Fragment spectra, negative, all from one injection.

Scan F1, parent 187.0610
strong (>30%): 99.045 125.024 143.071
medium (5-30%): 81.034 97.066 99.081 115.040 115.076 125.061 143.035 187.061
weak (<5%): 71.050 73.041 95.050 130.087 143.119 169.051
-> Composition C8H11O5-; not identified further. Collision energy 27.5.
Peak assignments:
- 81.034 = C5H5O-
- 97.066 = C6H9O- (C2H2O4 lost)
- 99.045 = C5H7O2- (C3H4O3 lost)
- 99.081 = C6H11O- (C2O4 lost)
- 115.040 = C5H7O3- (C3H4O2 lost)
- 115.076 = C6H11O2- (C2O3 lost)
- 125.024 = C6H5O3- (C2H6O2 lost)
- 125.061 = C7H9O2- (CH2O3 lost)
- 143.035 = C6H7O4- (C2H4O lost)
- 143.071 = C7H11O3- (CO2 lost)
- 187.061 = C8H11O5- precursor

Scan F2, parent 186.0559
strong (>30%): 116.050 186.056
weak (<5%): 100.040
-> Likely formula C11H9NO2 ([M-H]-, ion C11H8NO2-). Collision energy 27.5.
Structure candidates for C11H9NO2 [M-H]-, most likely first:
- Indoleacrylic acid, O=C(O)C=Cc1c[nH]c2ccccc12 (0.37)
- CC(=O)n1cc(C=O)c2ccccc21 (0.06)
- other (0.57)
Peak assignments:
- 116.050 = C8H6N- (C3H2O2 lost)
- 186.056 = C11H8NO2- precursor

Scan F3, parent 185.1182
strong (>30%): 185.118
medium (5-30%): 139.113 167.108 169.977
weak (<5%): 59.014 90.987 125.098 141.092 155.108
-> Composition C10H17O3-; not identified further. Collision energy 27.5.
Peak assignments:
- 59.014 = C2H3O2-
- 125.098 = C8H13O- (C2H4O2 lost)
- 139.113 = C9H15O- (CH2O2 lost)
- 141.092 = C8H13O2- (C2H4O lost)
- 155.108 = C9H15O2- (CH2O lost)
- 167.108 = C10H15O2- (H2O lost)
- 185.118 = C10H17O3- precursor

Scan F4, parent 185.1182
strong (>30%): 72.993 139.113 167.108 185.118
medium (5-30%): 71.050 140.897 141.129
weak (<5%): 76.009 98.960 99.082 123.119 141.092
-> Composition C10H17O3-; not identified further. Collision energy 27.5.
Peak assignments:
- 71.050 = C4H7O-
- 72.993 = C2HO3-
- 139.113 = C9H15O- (CH2O2 lost)
- 141.129 = C9H17O- (CO2 lost)
- 167.108 = C10H15O2- (H2O lost)
- 185.118 = C10H17O3- precursor

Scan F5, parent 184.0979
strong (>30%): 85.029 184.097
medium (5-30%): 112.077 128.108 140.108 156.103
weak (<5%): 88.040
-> Likely formula C9H15NO3 ([M-H]-, ion C9H14NO3-). Collision energy 27.5.
Peak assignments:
- 85.029 = C4H5O2- (C5H9NO lost)
- 88.040 = C3H6NO2- (C6H8O lost)
- 112.077 = C6H10NO- (C3H4O2 lost)
- 128.108 = C7H14NO- (C2O2 lost)
- 140.108 = C8H14NO- (CO2 lost)
- 156.103 = C8H14NO2- (CO lost)
- 184.097 = C9H14NO3- precursor

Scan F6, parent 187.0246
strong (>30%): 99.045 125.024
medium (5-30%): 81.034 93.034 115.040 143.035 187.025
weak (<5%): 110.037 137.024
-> Likely formula C7H8O6 ([M-H]-, ion C7H7O6-). Collision energy 27.5.
Peak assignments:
- 81.034 = C5H5O-
- 99.045 = C5H7O2- (C2O4 lost)
- 115.040 = C5H7O3- (C2O3 lost)
- 125.024 = C6H5O3- (CH2O3 lost)
- 143.035 = C6H7O4- (CO2 lost)
- 187.025 = C7H7O6- precursor

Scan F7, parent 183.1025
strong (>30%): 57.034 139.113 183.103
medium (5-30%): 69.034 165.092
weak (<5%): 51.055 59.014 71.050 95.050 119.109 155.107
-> Composition C10H15O3-; not identified further. Collision energy 27.5.
Peak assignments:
- 57.034 = C3H5O-
- 69.034 = C4H5O-
- 139.113 = C9H15O- (CO2 lost)
- 165.092 = C10H13O2- (H2O lost)
- 183.103 = C10H15O3- precursor

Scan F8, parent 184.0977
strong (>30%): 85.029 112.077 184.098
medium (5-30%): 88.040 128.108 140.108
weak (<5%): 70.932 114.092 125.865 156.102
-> Likely formula C9H15NO3 ([M-H]-, ion C9H14NO3-). Collision energy 27.5.
Peak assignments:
- 85.029 = C4H5O2- (C5H9NO lost)
- 88.040 = C3H6NO2- (C6H8O lost)
- 112.077 = C6H10NO- (C3H4O2 lost)
- 114.092 = C6H12NO- (C3H2O2 lost)
- 128.108 = C7H14NO- (C2O2 lost)
- 140.108 = C8H14NO- (CO2 lost)
- 156.102 = C8H14NO2- (CO lost)
- 184.098 = C9H14NO3- precursor

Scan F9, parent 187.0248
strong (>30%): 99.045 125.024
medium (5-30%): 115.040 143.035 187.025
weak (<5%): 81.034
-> Likely formula C7H8O6 ([M-H]-, ion C7H7O6-). Collision energy 27.5.
Peak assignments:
- 81.034 = C5H5O-
- 99.045 = C5H7O2- (C2O4 lost)
- 115.040 = C5H7O3- (C2O3 lost)
- 125.024 = C6H5O3- (CH2O3 lost)
- 143.035 = C6H7O4- (CO2 lost)
- 187.025 = C7H7O6- precursor

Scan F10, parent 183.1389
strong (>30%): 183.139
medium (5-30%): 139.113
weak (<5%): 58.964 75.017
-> Likely formula C11H20O2 ([M-H]-, ion C11H19O2-). Collision energy 27.5.
Peak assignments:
- 139.113 = C9H15O- (C2H4O lost)
- 183.139 = C11H19O2- precursor

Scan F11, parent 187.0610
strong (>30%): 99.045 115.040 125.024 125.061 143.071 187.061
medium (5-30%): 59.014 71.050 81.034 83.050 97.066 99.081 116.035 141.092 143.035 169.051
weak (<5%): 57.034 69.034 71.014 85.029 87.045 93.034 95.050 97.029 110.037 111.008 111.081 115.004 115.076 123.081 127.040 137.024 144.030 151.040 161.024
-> Composition C8H11O5-; not identified further. Collision energy 27.5.
Peak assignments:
- 59.014 = C2H3O2-
- 71.050 = C4H7O-
- 81.034 = C5H5O-
- 83.050 = C5H7O-
- 93.034 = C6H5O- (C2H6O4 lost)
- 97.029 = C5H5O2- (C3H6O3 lost)
- 97.066 = C6H9O- (C2H2O4 lost)
- 99.045 = C5H7O2- (C3H4O3 lost)
- 99.081 = C6H11O- (C2O4 lost)
- 111.008 = C5H3O3- (C3H8O2 lost)
- 115.040 = C5H7O3- (C3H4O2 lost)
- 115.076 = C6H11O2- (C2O3 lost)
- 125.024 = C6H5O3- (C2H6O2 lost)
- 125.061 = C7H9O2- (CH2O3 lost)
- 137.024 = C7H5O3- (CH6O2 lost)
- 143.035 = C6H7O4- (C2H4O lost)
- 143.071 = C7H11O3- (CO2 lost)
- 151.040 = C8H7O3- (2 H2O lost)
- 169.051 = C8H9O4- (H2O lost)
- 187.061 = C8H11O5- precursor

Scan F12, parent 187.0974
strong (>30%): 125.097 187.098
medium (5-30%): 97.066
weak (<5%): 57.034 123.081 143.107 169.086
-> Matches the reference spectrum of Azelaic acid. Formula C9H16O4, ion [M-H]-, structure O=C(O)CCCCCCCC(=O)O. Lipid shorthand: FA 9:1;O2. Compound class: Lipids and lipid-like molecules / Fatty Acyls. Collision energy 27.5.
Peak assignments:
- 57.034 = C3H5O-
- 97.066 = C6H9O- (C3H6O3 lost)
- 123.081 = C8H11O- (CH2O2 + H2O lost)
- 125.097 = C8H13O- (CH2O3 lost)
- 143.107 = C8H15O2- (CO2 lost)
- 187.098 = C9H15O4- precursor

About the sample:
Species named by the depositors: Selaginella moellendorffii
Instrument: Q Exactive
Dataset: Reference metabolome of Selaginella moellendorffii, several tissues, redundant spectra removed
